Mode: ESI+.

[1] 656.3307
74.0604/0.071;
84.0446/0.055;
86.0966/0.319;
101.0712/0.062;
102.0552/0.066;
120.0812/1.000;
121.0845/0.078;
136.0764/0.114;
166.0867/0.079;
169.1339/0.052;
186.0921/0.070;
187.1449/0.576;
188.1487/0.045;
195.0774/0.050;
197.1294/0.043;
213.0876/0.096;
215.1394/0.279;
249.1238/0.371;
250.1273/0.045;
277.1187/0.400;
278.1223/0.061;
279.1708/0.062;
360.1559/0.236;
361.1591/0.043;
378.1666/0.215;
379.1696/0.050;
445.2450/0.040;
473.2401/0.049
Ion C33H46N5O9+, likely [M+H]+ of C33H45N5O9; structure open. Class: Carboxylic acids and derivatives. Retention 182 s.
Annotated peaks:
- 74.0604 C3H8NO+
- 84.0446 C4H6NO+
- 86.0966 C5H12N+
- 101.0712 C4H9N2O+
- 102.0552 C4H8NO2+
- 120.0812 C8H10N+
- 136.0764 C8H10NO+
- 166.0867 C9H12NO2+
- 169.1339 C9H17N2O+
- 186.0921 C12H12NO+
- 187.1449 C9H19N2O2+
- 195.0774 C9H11N2O3+
- 197.1294 C10H17N2O2+
- 213.0876 C9H13N2O4+
- 215.1394 C10H19N2O3+
- 249.1238 C13H17N2O3+
- 277.1187 C14H17N2O4+
- 279.1708 C15H23N2O3+
- 360.1559 C18H22N3O5+
- 378.1666 C18H24N3O6+
- 473.2401 C24H33N4O6+
Candidates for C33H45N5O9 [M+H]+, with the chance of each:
- CCC(C)C(NC(=O)C(NC(=O)C(CCC(=O)O)NC(=O)C(N)Cc1ccccc1)C(C)O)C(=O)NC(Cc1ccccc1)C(=O)O (in silico): 0.07
- CC(C)CC(NC(=O)C(NC(=O)C(CCC(=O)O)NC(=O)C(N)Cc1ccccc1)C(C)O)C(=O)NC(Cc1ccccc1)C(=O)O (in silico): 0.06
- other: 0.87

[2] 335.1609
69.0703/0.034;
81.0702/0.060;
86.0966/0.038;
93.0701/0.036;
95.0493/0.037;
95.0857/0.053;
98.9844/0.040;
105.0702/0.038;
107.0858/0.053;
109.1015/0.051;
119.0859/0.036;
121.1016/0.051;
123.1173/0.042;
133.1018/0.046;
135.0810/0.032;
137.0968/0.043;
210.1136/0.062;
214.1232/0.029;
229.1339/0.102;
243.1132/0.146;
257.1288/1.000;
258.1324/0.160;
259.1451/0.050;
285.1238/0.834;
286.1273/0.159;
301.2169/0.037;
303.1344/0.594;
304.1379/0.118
Ion C17H23N2O5+, likely [M+H]+ of C17H22N2O5; structure open. Retention 180 s.
Annotated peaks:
- 81.0702 C6H9+
- 95.0857 C7H11+
- 107.0858 C8H11+
- 109.1015 C8H13+
- 121.1016 C9H13+
- 123.1173 C9H15+
- 133.1018 C10H13+
- 137.0968 C9H13O+
- 210.1136 C11H16NO3+
- 229.1339 C14H17N2O+
- 243.1132 C14H15N2O2+ (loss of C3H8O3)
- 257.1288 C15H17N2O2+ (loss of C2H6O3)
- 259.1451 C15H19N2O2+ (loss of C2H4O3)
- 285.1238 C16H17N2O3+ (loss of CH6O2)
- 303.1344 C16H19N2O4+ (loss of CH4O)

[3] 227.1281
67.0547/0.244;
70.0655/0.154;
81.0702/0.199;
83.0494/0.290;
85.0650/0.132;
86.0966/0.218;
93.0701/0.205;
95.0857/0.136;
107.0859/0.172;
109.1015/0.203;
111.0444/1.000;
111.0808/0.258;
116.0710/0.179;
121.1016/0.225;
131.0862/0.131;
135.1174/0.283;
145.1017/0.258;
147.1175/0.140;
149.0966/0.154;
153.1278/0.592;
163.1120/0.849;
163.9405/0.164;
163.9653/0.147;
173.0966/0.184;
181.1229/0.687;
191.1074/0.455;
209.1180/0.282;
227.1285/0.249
The ion is best explained as C12H19O4+. Retention 178 s.
Annotated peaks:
- 67.0547 C5H7+
- 81.0702 C6H9+
- 83.0494 C5H7O+
- 85.0650 C5H9O+
- 93.0701 C7H9+
- 95.0857 C7H11+
- 107.0859 C8H11+
- 109.1015 C8H13+
- 111.0444 C6H7O2+
- 111.0808 C7H11O+
- 121.1016 C9H13+
- 131.0862 C10H11+ (loss of C2H8O4)
- 135.1174 C10H15+ (loss of C2H4O4)
- 145.1017 C11H13+ (loss of CH6O4)
- 147.1175 C11H15+ (loss of CH4O4)
- 149.0966 C10H13O+ (loss of C2H6O3)
- 153.1278 C10H17O+ (loss of C2H2O3)
- 163.1120 C11H15O+ (loss of CH2O2 + H2O)
- 173.0966 C12H13O+ (loss of 3 H2O)
- 181.1229 C11H17O2+ (loss of CH2O2)
- 191.1074 C12H15O2+ (loss of 2 H2O)
- 209.1180 C12H17O3+ (loss of H2O)
- 227.1285 C12H19O4+ precursor

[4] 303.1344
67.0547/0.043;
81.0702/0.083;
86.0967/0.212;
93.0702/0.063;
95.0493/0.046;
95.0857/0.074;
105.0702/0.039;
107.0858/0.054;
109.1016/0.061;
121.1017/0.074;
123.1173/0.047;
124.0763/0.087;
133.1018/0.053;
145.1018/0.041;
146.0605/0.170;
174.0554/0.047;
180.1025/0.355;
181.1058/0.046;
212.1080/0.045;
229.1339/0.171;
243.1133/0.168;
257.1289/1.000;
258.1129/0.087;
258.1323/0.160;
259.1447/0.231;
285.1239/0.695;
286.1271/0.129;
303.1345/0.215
The ion is C16H19N2O4+. Retention 180 s.
Annotated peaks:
- 67.0547 C5H7+
- 81.0702 C6H9+
- 86.0967 C5H12N+
- 93.0702 C7H9+
- 95.0493 C6H7O+
- 95.0857 C7H11+
- 107.0858 C8H11+
- 109.1016 C8H13+
- 121.1017 C9H13+
- 123.1173 C9H15+
- 124.0763 C7H10NO+
- 133.1018 C10H13+
- 145.1018 C11H13+
- 146.0605 C9H8NO+
- 174.0554 C10H8NO2+
- 180.1025 C10H14NO2+
- 212.1080 C14H14NO+ (loss of C2H5NO3)
- 229.1339 C14H17N2O+ (loss of C2H2O3)
- 243.1133 C14H15N2O2+ (loss of C2H4O2)
- 257.1289 C15H17N2O2+ (loss of CH2O2)
- 258.1129 C15H16NO3+ (loss of CH3NO)
- 259.1447 C15H19N2O2+ (loss of CO2)
- 285.1239 C16H17N2O3+ (loss of H2O)
- 303.1345 C16H19N2O4+ precursor

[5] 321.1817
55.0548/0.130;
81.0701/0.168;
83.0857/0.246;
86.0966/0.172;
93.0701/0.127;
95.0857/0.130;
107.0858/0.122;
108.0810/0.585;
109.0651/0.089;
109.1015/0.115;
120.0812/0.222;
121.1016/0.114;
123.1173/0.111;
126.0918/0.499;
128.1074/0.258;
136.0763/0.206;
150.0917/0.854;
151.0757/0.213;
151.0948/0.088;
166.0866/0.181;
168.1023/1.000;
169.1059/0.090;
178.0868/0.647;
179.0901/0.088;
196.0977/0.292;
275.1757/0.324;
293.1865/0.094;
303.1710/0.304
Ion C17H25N2O4+, likely [M+H]+ of C17H24N2O4; structure open. Retention 185 s.
Annotated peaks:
- 55.0548 C4H7+
- 81.0701 C6H9+
- 83.0857 C6H11+
- 86.0966 C5H12N+
- 93.0701 C7H9+
- 95.0857 C7H11+
- 107.0858 C8H11+
- 108.0810 C7H10N+
- 109.0651 C7H9O+
- 109.1015 C8H13+
- 120.0812 C8H10N+
- 121.1016 C9H13+
- 123.1173 C9H15+
- 126.0918 C7H12NO+
- 128.1074 C7H14NO+
- 136.0763 C8H10NO+
- 150.0917 C9H12NO+
- 151.0757 C9H11O2+
- 166.0866 C9H12NO2+
- 168.1023 C9H14NO2+
- 178.0868 C10H12NO2+
- 196.0977 C10H14NO3+
- 275.1757 C16H23N2O2+ (loss of CH2O2)
- 293.1865 C16H25N2O3+ (loss of CO)
- 303.1710 C17H23N2O3+ (loss of H2O)

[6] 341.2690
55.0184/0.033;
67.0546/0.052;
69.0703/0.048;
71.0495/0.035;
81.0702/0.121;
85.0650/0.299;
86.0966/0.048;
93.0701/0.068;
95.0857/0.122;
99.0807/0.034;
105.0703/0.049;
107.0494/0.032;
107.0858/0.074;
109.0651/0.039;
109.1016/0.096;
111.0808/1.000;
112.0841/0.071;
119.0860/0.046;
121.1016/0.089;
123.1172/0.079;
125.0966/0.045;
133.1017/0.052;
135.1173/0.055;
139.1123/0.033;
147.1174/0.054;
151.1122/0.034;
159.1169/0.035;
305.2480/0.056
Ion C20H37O4+, likely [M+H]+ of C20H36O4; structure open. Retention 178 s.
Annotated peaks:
- 67.0546 C5H7+
- 69.0703 C5H9+
- 81.0702 C6H9+
- 85.0650 C5H9O+
- 93.0701 C7H9+
- 95.0857 C7H11+
- 105.0703 C8H9+
- 107.0858 C8H11+
- 109.1016 C8H13+
- 111.0808 C7H11O+
- 119.0860 C9H11+
- 121.1016 C9H13+
- 123.1172 C9H15+
- 125.0966 C8H13O+
- 133.1017 C10H13+
- 135.1173 C10H15+
- 147.1174 C11H15+
- 305.2480 C20H33O2+ (loss of 2 H2O)

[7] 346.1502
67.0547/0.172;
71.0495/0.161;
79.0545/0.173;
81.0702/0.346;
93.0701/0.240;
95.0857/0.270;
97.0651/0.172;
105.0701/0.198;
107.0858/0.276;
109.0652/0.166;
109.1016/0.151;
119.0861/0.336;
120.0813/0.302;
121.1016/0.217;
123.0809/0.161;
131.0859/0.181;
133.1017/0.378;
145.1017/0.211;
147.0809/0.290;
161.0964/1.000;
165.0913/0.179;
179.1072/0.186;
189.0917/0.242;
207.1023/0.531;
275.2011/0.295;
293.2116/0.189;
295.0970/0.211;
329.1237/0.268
The ion is C15H24NO8+. Retention 180 s.
Annotated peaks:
- 67.0547 C5H7+
- 71.0495 C4H7O+
- 79.0545 C6H7+
- 81.0702 C6H9+
- 93.0701 C7H9+
- 95.0857 C7H11+
- 97.0651 C6H9O+
- 105.0701 C8H9+
- 107.0858 C8H11+
- 109.0652 C7H9O+
- 109.1016 C8H13+
- 119.0861 C9H11+
- 121.1016 C9H13+
- 123.0809 C8H11O+
- 131.0859 C10H11+
- 133.1017 C10H13+
- 145.1017 C11H13+
- 147.0809 C10H11O+
- 161.0964 C11H13O+
- 165.0913 C10H13O2+
- 179.1072 C11H15O2+
- 189.0917 C12H13O2+
- 207.1023 C12H15O3+
- 329.1237 C15H21O8+ (loss of NH3)

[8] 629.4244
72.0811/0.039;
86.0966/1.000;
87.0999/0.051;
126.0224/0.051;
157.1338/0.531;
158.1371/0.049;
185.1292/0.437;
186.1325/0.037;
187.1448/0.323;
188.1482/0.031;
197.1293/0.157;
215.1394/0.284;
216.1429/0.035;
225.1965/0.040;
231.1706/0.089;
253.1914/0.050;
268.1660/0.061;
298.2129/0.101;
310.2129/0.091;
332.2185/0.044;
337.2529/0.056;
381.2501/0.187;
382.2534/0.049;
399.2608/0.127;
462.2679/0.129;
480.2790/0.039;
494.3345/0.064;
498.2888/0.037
Ion C30H57N6O8+, likely [M+H]+ of C30H56N6O8; structure open. Retention 181 s.
Annotated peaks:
- 86.0966 C5H12N+
- 157.1338 C8H17N2O+
- 185.1292 C9H17N2O2+
- 187.1448 C9H19N2O2+
- 197.1293 C10H17N2O2+
- 215.1394 C10H19N2O3+
- 231.1706 C11H23N2O3+
- 253.1914 C14H25N2O2+
- 268.1660 C13H22N3O3+
- 298.2129 C15H28N3O3+
- 310.2129 C16H28N3O3+
- 332.2185 C15H30N3O5+
- 337.2529 C24H33O+
- 399.2608 C19H35N4O5+
- 494.3345 C25H44N5O5+

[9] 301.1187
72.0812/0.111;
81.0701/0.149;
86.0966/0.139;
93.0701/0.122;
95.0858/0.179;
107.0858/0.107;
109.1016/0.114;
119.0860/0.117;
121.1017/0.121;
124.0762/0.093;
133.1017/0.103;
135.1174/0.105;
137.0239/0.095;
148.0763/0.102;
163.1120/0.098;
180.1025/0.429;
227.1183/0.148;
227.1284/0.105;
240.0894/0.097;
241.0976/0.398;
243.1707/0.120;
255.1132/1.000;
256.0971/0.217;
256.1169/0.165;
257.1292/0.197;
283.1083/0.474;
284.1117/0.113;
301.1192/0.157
Ion C16H17N2O4+, likely [M+H]+ of C16H16N2O4; structure open. Retention 184 s.
Annotated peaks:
- 72.0812 C4H10N+
- 81.0701 C6H9+
- 93.0701 C7H9+
- 95.0858 C7H11+
- 107.0858 C8H11+
- 109.1016 C8H13+
- 119.0860 C9H11+
- 121.1017 C9H13+
- 124.0762 C7H10NO+
- 133.1017 C10H13+
- 137.0239 C7H5O3+
- 148.0763 C9H10NO+
- 180.1025 C10H14NO2+
- 227.1183 C14H15N2O+ (loss of C2H2O3)
- 241.0976 C14H13N2O2+ (loss of C2H4O2)
- 255.1132 C15H15N2O2+ (loss of CH2O2)
- 256.0971 C15H14NO3+ (loss of CH3NO)
- 257.1292 C15H17N2O2+ (loss of CO2)
- 283.1083 C16H15N2O3+ (loss of H2O)
- 301.1192 C16H17N2O4+ precursor

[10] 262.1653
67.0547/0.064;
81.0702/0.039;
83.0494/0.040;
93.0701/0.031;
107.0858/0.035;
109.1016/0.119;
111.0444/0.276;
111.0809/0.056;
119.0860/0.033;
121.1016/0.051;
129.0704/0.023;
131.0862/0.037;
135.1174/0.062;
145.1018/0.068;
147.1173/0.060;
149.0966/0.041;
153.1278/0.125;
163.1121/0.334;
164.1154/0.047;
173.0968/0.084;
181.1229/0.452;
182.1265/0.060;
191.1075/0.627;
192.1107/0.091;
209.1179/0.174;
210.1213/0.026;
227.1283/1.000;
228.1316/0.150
Ion C12H24NO5+, likely [M+NH4]+ of C12H20O5; structure open. Retention 178 s.
Annotated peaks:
- 67.0547 C5H7+
- 109.1016 C8H13+
- 111.0444 C6H7O2+
- 111.0809 C7H11O+
- 121.1016 C9H13+
- 135.1174 C10H15+
- 145.1018 C11H13+
- 147.1173 C11H15+
- 149.0966 C10H13O+
- 153.1278 C10H17O+
- 163.1121 C11H15O+ (loss of CH9NO4)
- 173.0968 C12H13O+ (loss of H11NO4)
- 181.1229 C11H17O2+ (loss of CH7NO3)
- 191.1075 C12H15O2+ (loss of H9NO3)
- 209.1179 C12H17O3+ (loss of 2 H2O + NH3)
- 227.1283 C12H19O4+ (loss of H2O + NH3)
Candidates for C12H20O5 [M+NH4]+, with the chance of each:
- 4-Oxododecanedioic acid, O=C(O)CCCCCCCC(=O)CCC(=O)O: 0.30
- 6-Oxododecanedioic acid, O=C(O)CCCCCC(=O)CCCCC(=O)O: 0.04
- other: 0.66

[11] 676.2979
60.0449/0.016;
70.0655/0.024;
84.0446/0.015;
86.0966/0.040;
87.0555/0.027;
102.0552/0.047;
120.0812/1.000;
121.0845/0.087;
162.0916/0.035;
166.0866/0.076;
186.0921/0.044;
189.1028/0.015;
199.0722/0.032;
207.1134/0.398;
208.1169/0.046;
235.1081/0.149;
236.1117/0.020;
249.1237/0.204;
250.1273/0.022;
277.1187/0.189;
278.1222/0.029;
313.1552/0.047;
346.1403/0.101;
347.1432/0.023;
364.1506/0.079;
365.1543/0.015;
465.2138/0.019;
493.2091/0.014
Ion C35H42N5O9+, likely [M+H]+ of C35H41N5O9; structure open. Class: Carboxylic acids and derivatives. Retention 185 s.
Annotated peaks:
- 86.0966 C5H12N+
- 102.0552 C4H8NO2+
- 120.0812 C8H10N+
- 166.0866 C9H12NO2+
- 186.0921 C12H12NO+
- 207.1134 C11H15N2O2+
- 235.1081 C12H15N2O3+
- 249.1237 C13H17N2O3+
- 277.1187 C14H17N2O4+
- 313.1552 C18H21N2O3+
- 346.1403 C17H20N3O5+
- 364.1506 C17H22N3O6+
Candidates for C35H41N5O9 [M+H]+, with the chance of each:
- NC(Cc1ccccc1)C(=O)NC(CCC(=O)O)C(=O)NC(CO)C(=O)NC(Cc1ccccc1)C(=O)NC(Cc1ccccc1)C(=O)O (in silico): 0.19
- NC(CO)C(=O)NC(Cc1ccccc1)C(=O)NC(CCC(=O)O)C(=O)NC(Cc1ccccc1)C(=O)NC(Cc1ccccc1)C(=O)O (in silico): 0.03
- other: 0.78

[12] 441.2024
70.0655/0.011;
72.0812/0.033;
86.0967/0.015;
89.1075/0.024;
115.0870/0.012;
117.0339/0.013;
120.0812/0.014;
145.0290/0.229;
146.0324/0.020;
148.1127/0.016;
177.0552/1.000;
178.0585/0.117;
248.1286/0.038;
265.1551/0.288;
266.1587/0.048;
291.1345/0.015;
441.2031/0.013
C24H28N2O6, seen as [M+H]+. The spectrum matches Diferuloyl putrescine, COc1cc(C=CC(=O)NCCCCNC(=O)C=Cc2ccc(O)c(OC)c2)ccc1O (MSI level 2). Class: Phenols. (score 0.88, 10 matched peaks). Retention 184 s.
Annotated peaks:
- 115.0870 C5H11N2O+
- 117.0339 C8H5O+
- 145.0290 C9H5O2+
- 177.0552 C10H9O3+ feruloyl acylium
- 248.1286 C14H18NO3+ (*CCCCNC(=O)C=Cc1ccc(O)c(OC)c1)
- 265.1551 C14H21N2O3+ (*NCCCCNC(=O)C=Cc1ccc(O)c(OC)c1)
- 291.1345 C15H19N2O4+ (*C(=O)NCCCCNC(=O)C=Cc1ccc(O)c(OC)c1)
- 441.2031 C24H29N2O6+ precursor

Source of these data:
Sample origin: Mus musculus
MS platform: Q-Exactive
Genotype: Apoe knockout
Material: feces
Project: ApoEKO IHC mousegut
Accession: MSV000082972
